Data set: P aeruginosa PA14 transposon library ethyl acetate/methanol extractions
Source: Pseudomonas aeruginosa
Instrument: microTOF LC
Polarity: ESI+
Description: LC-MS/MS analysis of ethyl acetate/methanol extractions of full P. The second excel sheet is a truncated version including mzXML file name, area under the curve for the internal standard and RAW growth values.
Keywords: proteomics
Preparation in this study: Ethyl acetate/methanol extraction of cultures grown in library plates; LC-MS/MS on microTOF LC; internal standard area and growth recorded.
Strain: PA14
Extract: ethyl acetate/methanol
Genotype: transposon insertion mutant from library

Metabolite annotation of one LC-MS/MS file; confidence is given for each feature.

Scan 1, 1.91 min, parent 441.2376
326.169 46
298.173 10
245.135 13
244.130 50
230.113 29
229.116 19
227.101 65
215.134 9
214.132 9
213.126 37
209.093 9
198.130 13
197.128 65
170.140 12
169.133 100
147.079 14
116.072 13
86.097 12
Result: C20H33N4O7+; most likely C20H32N4O7 as [M+H]+. No structure assigned. Confidence 0.94.
Structure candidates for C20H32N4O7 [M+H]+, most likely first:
  CC(C)C(NC(=O)C1CCCN1)C(=O)NC(CCC(=O)O)C(=O)N1CCCC1C(=O)O (in silico): 0.14
  none of these: 0.86
Assigned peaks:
  m/z 86.097 C5H12N+
  m/z 116.072 C5H10NO2+
  m/z 169.133 C9H17N2O+
  m/z 197.128 C10H17N2O2+
  m/z 209.093 C10H13N2O3+
  m/z 214.132 C13H16N3+
  m/z 230.113 C9H16N3O4+
  m/z 244.130 C10H18N3O4+ (loss of C10H15NO3)
  m/z 326.169 C15H24N3O5+ (loss of C5H9NO2)

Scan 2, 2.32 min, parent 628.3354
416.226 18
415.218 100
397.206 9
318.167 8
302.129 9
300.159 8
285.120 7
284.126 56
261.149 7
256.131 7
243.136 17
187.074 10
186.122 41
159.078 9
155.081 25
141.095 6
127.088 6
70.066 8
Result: C27H46N7O10+; most likely C27H45N7O10 as [M+H]+. No structure assigned. Confidence 0.95.
Structure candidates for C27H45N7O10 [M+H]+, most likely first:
  CCC(C)C(NC(=O)C(CCC(=O)O)NC(=O)CNC(=O)C1CCCN1C(=O)C(NC(=O)C(N)CC(N)=O)C(C)C)C(=O)O (in silico): 0.08
  CC(C)CC(NC(=O)C(CCC(=O)O)NC(=O)CNC(=O)C1CCCN1C(=O)C(NC(=O)C(N)CC(N)=O)C(C)C)C(=O)O (in silico): 0.03
  none of these: 0.89
Assigned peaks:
  m/z 70.066 C4H8N+
  m/z 127.088 C6H11N2O+
  m/z 155.081 C7H11N2O2+
  m/z 159.078 C6H11N2O3+
  m/z 261.149 C16H21O3+

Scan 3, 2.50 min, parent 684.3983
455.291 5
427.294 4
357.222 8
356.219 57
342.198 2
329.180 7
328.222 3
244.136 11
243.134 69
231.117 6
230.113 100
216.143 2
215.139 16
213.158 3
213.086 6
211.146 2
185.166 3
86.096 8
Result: C31H54N7O10+; most likely C31H53N7O10 as [M+H]+. No structure assigned. Class: Carboxylic acids and derivatives. Confidence 0.94.
Assigned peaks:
  m/z 86.096 C5H12N+
  m/z 215.139 C10H19N2O3+

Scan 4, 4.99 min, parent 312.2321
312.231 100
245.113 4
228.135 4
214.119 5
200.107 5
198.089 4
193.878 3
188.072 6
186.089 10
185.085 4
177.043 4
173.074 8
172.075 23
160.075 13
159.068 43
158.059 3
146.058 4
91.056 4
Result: C21H30NO+; most likely C21H29NO as [M+H]+. No structure assigned. Confidence 0.92.
Structure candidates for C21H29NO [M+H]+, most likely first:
  2-(3'-(2'-hexylcyclopropyl)propyl)-4-hydroxyquinoline, CCCCCCC1CC1CCCc1cc(=O)c2ccccc2[nH]1: 0.08
  CCCCCCC=CCCCCc1cc(=O)c2ccccc2[nH]1 (in silico): 0.05
  none of these: 0.87
Assigned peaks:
  m/z 91.056 C7H7+
  m/z 146.058 C9H8NO+ (loss of C12H22)
  m/z 158.059 C10H8NO+ (loss of C11H22)
  m/z 160.075 C10H10NO+ (loss of C11H20)
  m/z 172.075 C11H10NO+ (loss of C10H20)
  m/z 186.089 C12H12NO+ (loss of C9H18)
  m/z 200.107 C13H14NO+ (loss of C8H16)
  m/z 312.231 precursor
